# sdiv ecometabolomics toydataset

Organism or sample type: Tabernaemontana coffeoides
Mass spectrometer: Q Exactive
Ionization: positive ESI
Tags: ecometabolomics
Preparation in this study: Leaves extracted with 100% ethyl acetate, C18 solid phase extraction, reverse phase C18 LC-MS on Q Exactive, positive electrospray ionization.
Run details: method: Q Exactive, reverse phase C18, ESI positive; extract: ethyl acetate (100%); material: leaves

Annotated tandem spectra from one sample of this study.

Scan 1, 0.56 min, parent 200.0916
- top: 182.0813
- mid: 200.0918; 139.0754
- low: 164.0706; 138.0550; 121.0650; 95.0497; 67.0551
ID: Ion C9H14NO4+, likely [M+H]+ of C9H13NO4; structure open.
Fragment ions: 139.0754: C8H11O2+ loss of CH3NO2; 182.0813: C9H12NO3+ loss of H2O; 200.0918: C9H14NO4+ precursor

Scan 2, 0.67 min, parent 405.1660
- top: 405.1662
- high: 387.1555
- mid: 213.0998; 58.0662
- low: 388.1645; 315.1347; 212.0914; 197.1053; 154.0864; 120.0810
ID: Formula only (level 4): C20H24N2O7, [M+H]+.
Fragment ions: 58.0662: C3H8N+; 120.0810: C8H10N+; 154.0864: C8H12NO2+; 197.1053: C10H15NO3+•; 212.0914: C10H14NO4+; 213.0998: C10H15NO4+•; 315.1347: C17H19N2O4+ loss of C3H6O3; 387.1555: C20H23N2O6+ loss of H2O; 388.1645: C20H24N2O6+•; 405.1662: C20H25N2O7+ precursor

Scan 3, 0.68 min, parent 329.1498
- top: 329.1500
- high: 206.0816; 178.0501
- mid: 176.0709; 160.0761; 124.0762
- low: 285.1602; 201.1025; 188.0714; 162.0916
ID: Ion C18H21N2O4+, likely [M+H]+ of C18H20N2O4; structure open.
Fragment ions: 124.0762: C7H10NO+; 160.0761: C10H10NO+; 162.0916: C10H12NO+; 176.0709: C10H10NO2+; 178.0501: C9H8NO3+; 188.0714: C11H10NO2+; 201.1025: C12H13N2O+; 206.0816: C11H12NO3+; 285.1602: C17H21N2O2+ loss of CO2; 329.1500: C18H21N2O4+ precursor
